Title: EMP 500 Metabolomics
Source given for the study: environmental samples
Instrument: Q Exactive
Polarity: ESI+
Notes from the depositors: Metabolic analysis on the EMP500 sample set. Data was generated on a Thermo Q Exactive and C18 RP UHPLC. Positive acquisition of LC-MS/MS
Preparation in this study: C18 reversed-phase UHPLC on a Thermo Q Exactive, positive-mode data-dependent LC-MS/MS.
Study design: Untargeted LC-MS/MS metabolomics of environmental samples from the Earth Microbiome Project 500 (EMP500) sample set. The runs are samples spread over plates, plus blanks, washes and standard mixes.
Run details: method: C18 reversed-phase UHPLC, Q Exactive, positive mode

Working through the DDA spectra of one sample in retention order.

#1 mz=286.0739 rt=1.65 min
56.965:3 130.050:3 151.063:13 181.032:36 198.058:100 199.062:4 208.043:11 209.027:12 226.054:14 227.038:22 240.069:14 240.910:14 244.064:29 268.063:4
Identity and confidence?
Fragment formulas: 244.064 C10H14NO4S+, 227.038 C10H11O4S+, 198.058 C9H12NO2S+, 181.032 C9H9O2S+. Ion C12H16NO5S+, likely [M+H]+ of C12H15NO5S; structure open. Likely class: Carboxylic acids and derivatives. Confidence 0.99.

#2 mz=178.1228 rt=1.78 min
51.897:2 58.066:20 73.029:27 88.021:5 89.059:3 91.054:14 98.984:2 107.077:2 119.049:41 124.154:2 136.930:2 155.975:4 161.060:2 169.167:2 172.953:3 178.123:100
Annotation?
Composition C11H16NO+; not identified further. Confidence 1.00.
Chance of each structure for C11H16NO [M]+: trimethyl(phenacyl)azanium, C[N+](C)(C)CC(=O)c1ccccc1 (0.40); (2-formylphenyl)methyl-trimethylazanium, C[N+](C)(C)Cc1ccccc1C=O (0.14); (3-formylphenyl)methyl-trimethylazanium, C[N+](C)(C)Cc1cccc(C=O)c1 (0.10); (4-formylphenyl)methyl-trimethylazanium, C[N+](C)(C)Cc1ccc(C=O)cc1 (0.03); not listed (0.33)

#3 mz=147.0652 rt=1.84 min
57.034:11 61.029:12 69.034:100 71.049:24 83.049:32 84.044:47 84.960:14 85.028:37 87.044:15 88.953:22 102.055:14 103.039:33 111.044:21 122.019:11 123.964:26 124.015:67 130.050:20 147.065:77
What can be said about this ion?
Assigned ions: 111.044 C6H7O2+, 103.039 C4H7O3+, 85.028 C4H5O2+, 83.049 C5H7O+, 71.049 C4H7O+, 69.034 C4H5O+. Composition C6H11O4+; not identified further. May be an in-source fragment. Confidence 1.00.

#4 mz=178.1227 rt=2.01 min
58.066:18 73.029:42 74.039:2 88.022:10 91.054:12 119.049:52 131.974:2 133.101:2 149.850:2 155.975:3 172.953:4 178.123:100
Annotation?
Assigned ions: 133.101 C10H13+, 119.049 C8H7O+, 91.054 C7H7+, 58.066 C3H8N+. Composition C11H16NO+; not identified further. Confidence 1.00.
Chance of each structure for C11H16NO [M]+: trimethyl(phenacyl)azanium, C[N+](C)(C)CC(=O)c1ccccc1 (0.40); (2-formylphenyl)methyl-trimethylazanium, C[N+](C)(C)Cc1ccccc1C=O (0.14); (3-formylphenyl)methyl-trimethylazanium, C[N+](C)(C)Cc1cccc(C=O)c1 (0.10); (4-formylphenyl)methyl-trimethylazanium, C[N+](C)(C)Cc1ccc(C=O)cc1 (0.03); not listed (0.33)

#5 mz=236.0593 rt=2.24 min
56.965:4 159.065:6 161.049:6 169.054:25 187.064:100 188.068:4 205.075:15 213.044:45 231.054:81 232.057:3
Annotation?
No confident match or formula.

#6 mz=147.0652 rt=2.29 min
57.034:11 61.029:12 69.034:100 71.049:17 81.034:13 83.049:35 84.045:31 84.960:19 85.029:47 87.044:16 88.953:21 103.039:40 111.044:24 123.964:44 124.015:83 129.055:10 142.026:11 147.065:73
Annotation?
Assigned ions: 111.044 C6H7O2+, 103.039 C4H7O3+, 85.029 C4H5O2+, 83.049 C5H7O+, 71.049 C4H7O+, 69.034 C4H5O+. Composition C6H11O4+; not identified further. Confidence 1.00.
Chance of each structure: Isosorbide, OC1COC2C(O)COC12 as [M+H]+ (0.21); 1,5-anhydro-glucitol, OCC1OCC(O)C(O)C1O as [M+H-H2O]+ (0.08); Arabino-2-deoxyhexose, OCC1OC(O)CC(O)C1O as [M+H-H2O]+ (0.07); 2-[(1R)-1,2-dihydroxyethyl]oxolane-3,4-diol, OCC(O)C1OCC(O)C1O as [M+H-H2O]+ (0.05); 5-[(1R)-1,2-dihydroxyethyl]oxolane-2,4-diol, OCC(O)C1OC(O)CC1O as [M+H-H2O]+ (0.03); not listed (0.56)

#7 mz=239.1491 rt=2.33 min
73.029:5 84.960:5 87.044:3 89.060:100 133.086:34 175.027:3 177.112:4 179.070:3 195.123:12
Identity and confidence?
Peaks explained: 195.123 C8H19O5+, 133.086 C6H13O3+, 89.060 C4H9O2+, 73.029 C3H5O2+. Composition C10H23O6+; not identified further. Likely class: Organooxygen compounds. May be an in-source fragment. Confidence 1.00.

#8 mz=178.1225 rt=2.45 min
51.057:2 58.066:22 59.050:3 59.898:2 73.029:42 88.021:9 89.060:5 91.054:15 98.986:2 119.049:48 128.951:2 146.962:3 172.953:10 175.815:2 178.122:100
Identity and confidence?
Peaks explained: 119.049 C8H7O+, 91.054 C7H7+, 59.050 C3H7O+, 58.066 C3H8N+. Composition C11H16NO+; not identified further. Confidence 1.00.
Chance of each structure for C11H16NO [M]+: trimethyl(phenacyl)azanium, C[N+](C)(C)CC(=O)c1ccccc1 (0.40); (2-formylphenyl)methyl-trimethylazanium, C[N+](C)(C)Cc1ccccc1C=O (0.14); (3-formylphenyl)methyl-trimethylazanium, C[N+](C)(C)Cc1cccc(C=O)c1 (0.10); (4-formylphenyl)methyl-trimethylazanium, C[N+](C)(C)Cc1ccc(C=O)cc1 (0.03); not listed (0.33)

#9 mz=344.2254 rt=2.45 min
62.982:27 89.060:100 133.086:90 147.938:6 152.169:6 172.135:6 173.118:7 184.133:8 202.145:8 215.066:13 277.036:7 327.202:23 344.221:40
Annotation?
Fragment formulas: 327.202 C14H31O8+, 184.133 C10H18NO2+, 173.118 C9H17O3+, 133.086 C6H13O3+, 89.060 C4H9O2+. heptaethylene glycol, OCCOCCOCCOCCOCCOCCOCCO; C14H30O8, [M+NH4]+. No standard was run. Likely class: Organooxygen compounds. Confidence 0.91.
Chance of each structure for C14H30O8 [M+NH4]+: heptaethylene glycol, OCCOCCOCCOCCOCCOCCOCCO (0.91); not listed (0.09)

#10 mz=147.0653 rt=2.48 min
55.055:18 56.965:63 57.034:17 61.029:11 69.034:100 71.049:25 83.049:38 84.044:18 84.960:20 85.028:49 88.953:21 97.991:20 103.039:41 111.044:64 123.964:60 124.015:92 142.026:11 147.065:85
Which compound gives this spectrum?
Fragments: 111.044 C6H7O2+, 85.028 C4H5O2+, 69.034 C4H5O+. Composition C6H11O4+; not identified further. Confidence 1.00.
Chance of each structure: Isosorbide, OC1COC2C(O)COC12 as [M+H]+ (0.21); 1,5-anhydro-glucitol, OCC1OCC(O)C(O)C1O as [M+H-H2O]+ (0.08); Arabino-2-deoxyhexose, OCC1OC(O)CC(O)C1O as [M+H-H2O]+ (0.07); 2-[(1R)-1,2-dihydroxyethyl]oxolane-3,4-diol, OCC(O)C1OCC(O)C1O as [M+H-H2O]+ (0.05); 5-[(1R)-1,2-dihydroxyethyl]oxolane-2,4-diol, OCC(O)C1OC(O)CC1O as [M+H-H2O]+ (0.03); not listed (0.56)

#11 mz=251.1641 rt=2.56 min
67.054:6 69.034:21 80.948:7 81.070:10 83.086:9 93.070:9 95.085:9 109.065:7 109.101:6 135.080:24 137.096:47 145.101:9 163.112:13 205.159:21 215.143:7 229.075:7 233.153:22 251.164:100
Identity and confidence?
Peaks explained: 137.096 C9H13O+, 135.080 C9H11O+. Composition C15H23O3+; not identified further. Confidence 1.00.

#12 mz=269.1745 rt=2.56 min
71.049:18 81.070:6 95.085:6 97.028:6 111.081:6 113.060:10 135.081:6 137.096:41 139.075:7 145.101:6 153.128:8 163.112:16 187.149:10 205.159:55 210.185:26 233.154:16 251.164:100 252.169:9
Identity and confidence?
Main product ions: 251.164 C15H23O3+, 205.159 C14H21O+, 137.096 C9H13O+, 71.049 C4H7O+. Composition C15H25O4+; not identified further. Confidence 1.00.

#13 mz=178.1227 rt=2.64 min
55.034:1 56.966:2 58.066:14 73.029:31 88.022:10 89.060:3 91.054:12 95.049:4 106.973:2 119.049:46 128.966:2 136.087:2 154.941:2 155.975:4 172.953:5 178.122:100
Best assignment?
Assigned ions: 119.049 C8H7O+, 58.066 C3H8N+. Composition C11H16NO+; not identified further. Confidence 1.00.
Chance of each structure for C11H16NO [M]+: trimethyl(phenacyl)azanium, C[N+](C)(C)CC(=O)c1ccccc1 (0.40); (2-formylphenyl)methyl-trimethylazanium, C[N+](C)(C)Cc1ccccc1C=O (0.14); (3-formylphenyl)methyl-trimethylazanium, C[N+](C)(C)Cc1cccc(C=O)c1 (0.10); (4-formylphenyl)methyl-trimethylazanium, C[N+](C)(C)Cc1ccc(C=O)cc1 (0.03); not listed (0.33)

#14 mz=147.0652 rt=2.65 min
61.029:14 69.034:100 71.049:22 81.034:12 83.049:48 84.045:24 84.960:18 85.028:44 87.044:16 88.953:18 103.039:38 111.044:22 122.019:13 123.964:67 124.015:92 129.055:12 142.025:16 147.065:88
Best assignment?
Fragments: 85.028 C4H5O2+, 83.049 C5H7O+, 69.034 C4H5O+. Composition C6H11O4+; not identified further. May be an in-source fragment. Confidence 1.00.

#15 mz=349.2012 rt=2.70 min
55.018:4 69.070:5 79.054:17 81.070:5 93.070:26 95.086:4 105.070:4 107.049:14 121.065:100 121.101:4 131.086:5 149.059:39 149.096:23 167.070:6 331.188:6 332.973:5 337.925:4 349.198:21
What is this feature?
Assigned ions: 149.059 C9H9O2+, 121.065 C8H9O+, 93.070 C7H9+. Composition C20H29O5+; not identified further. Confidence 0.99.

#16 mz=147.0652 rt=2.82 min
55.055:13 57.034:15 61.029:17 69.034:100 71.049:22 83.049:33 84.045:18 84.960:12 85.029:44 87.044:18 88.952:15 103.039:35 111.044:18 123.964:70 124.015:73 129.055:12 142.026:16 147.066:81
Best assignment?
Main product ions: 85.029 C4H5O2+, 69.034 C4H5O+. Composition C6H11O4+; not identified further. Confidence 1.00.
Chance of each structure: Isosorbide, OC1COC2C(O)COC12 as [M+H]+ (0.21); 1,5-anhydro-glucitol, OCC1OCC(O)C(O)C1O as [M+H-H2O]+ (0.08); Arabino-2-deoxyhexose, OCC1OC(O)CC(O)C1O as [M+H-H2O]+ (0.07); 2-[(1R)-1,2-dihydroxyethyl]oxolane-3,4-diol, OCC(O)C1OCC(O)C1O as [M+H-H2O]+ (0.05); 5-[(1R)-1,2-dihydroxyethyl]oxolane-2,4-diol, OCC(O)C1OC(O)CC1O as [M+H-H2O]+ (0.03); not listed (0.56)

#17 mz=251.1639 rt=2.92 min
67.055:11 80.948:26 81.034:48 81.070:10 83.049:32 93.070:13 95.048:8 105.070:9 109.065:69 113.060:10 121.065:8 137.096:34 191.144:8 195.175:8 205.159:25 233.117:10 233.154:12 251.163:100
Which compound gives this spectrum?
Peaks explained: 137.096 C9H13O+, 109.065 C7H9O+, 81.034 C5H5O+. Composition C15H23O3+; not identified further. Confidence 0.99.

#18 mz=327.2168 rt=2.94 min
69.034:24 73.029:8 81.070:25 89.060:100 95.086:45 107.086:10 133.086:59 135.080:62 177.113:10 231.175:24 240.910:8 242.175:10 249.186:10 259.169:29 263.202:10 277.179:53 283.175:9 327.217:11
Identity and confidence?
Assigned ions: 277.179 C17H25O3+, 135.080 C9H11O+, 95.086 C7H11+. Ion formula probably C18H31O5+. Confidence 0.51.

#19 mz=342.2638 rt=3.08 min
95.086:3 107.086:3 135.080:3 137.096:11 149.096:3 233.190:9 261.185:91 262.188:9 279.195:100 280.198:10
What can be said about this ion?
Fragment formulas: 279.195 C17H27O3+, 261.185 C17H25O2+, 233.190 C16H25O+, 137.096 C9H13O+. Ion C19H36NO4+, likely [M+NH4]+ of C19H32O4; structure open. Confidence 0.96.

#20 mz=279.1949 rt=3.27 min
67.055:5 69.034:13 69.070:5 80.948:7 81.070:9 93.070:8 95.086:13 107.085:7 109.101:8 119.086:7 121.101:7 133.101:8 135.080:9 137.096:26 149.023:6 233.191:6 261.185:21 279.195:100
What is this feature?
Fragment formulas: 261.185 C17H25O2+, 137.096 C9H13O+, 135.080 C9H11O+, 95.086 C7H11+, 81.070 C6H9+, 69.034 C4H5O+. Composition C17H27O3+; not identified further. Confidence 0.99.

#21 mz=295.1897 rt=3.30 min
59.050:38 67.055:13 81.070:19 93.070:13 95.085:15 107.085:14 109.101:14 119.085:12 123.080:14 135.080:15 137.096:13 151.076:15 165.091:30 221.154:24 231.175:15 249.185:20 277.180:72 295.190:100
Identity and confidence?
Main product ions: 277.180 C17H25O3+, 59.050 C3H7O+. Ion C17H27O4+, likely [M+H]+ of C17H26O4; structure open. Confidence 0.83.

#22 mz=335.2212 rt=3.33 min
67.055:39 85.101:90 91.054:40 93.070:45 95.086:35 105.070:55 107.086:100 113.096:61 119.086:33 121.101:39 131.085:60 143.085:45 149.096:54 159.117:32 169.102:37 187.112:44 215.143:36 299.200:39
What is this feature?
Peaks explained: 113.096 C7H13O+, 107.086 C8H11+, 85.101 C6H13+. Composition C20H31O4+; not identified further. Confidence 1.00.

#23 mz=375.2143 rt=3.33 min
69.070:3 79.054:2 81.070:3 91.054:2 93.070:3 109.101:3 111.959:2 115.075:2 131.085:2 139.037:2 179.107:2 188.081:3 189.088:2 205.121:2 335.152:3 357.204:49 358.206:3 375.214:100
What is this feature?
Assigned ions: 357.204 C20H30NaO4+, 131.085 C10H11+, 109.101 C8H13+, 93.070 C7H9+, 81.070 C6H9+, 69.070 C5H9+. Ion C20H32NaO5+, likely [M+Na]+ of C20H32O5; structure open. Likely class: Fatty Acyls. Confidence 0.96.

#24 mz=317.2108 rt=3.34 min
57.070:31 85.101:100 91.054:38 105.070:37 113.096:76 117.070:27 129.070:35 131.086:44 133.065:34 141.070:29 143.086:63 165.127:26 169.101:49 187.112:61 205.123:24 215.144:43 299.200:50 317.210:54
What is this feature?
Peaks explained: 113.096 C7H13O+, 85.101 C6H13+. Composition C20H29O3+; not identified further. Confidence 1.00.

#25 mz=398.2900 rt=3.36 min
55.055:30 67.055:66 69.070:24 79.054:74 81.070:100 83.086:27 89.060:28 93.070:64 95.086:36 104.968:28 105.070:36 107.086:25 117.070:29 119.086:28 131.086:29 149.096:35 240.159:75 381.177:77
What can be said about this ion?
Composition C22H40NO5+; not identified further. Confidence 0.99.

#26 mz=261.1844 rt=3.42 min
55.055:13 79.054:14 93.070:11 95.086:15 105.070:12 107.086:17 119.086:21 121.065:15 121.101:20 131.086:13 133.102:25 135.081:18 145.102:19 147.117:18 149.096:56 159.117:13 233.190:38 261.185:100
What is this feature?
Assigned ions: 233.190 C16H25O+, 149.096 C10H13O+, 133.102 C10H13+, 119.086 C9H11+. Composition C17H25O2+; not identified further. Confidence 1.00.

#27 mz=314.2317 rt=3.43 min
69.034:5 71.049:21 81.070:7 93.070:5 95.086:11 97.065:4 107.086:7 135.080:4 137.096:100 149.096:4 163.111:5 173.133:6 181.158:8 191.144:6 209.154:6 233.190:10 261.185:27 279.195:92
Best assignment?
Peaks explained: 279.195 C17H27O3+, 137.096 C9H13O+. Ion C17H32NO4+, likely [M+NH4]+ of C17H28O4; structure open. Confidence 0.99.

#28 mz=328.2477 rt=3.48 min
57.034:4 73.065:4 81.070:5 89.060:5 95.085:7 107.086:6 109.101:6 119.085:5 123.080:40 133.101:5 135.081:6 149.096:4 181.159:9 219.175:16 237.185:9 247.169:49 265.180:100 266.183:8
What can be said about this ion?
Assigned ions: 265.180 C16H25O3+, 247.169 C16H23O2+, 219.175 C15H23O+, 123.080 C8H11O+. Ion C18H34NO4+, likely [M+NH4]+ of C18H30O4; structure open. Confidence 0.98.

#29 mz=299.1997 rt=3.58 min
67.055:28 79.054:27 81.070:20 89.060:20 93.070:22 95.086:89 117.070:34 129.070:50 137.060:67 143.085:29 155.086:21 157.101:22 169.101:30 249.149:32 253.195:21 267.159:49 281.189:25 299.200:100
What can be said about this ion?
Fragments: 137.060 C8H9O2+, 129.070 C10H9+, 95.086 C7H11+. Composition C20H27O2+; not identified further. Confidence 1.00.
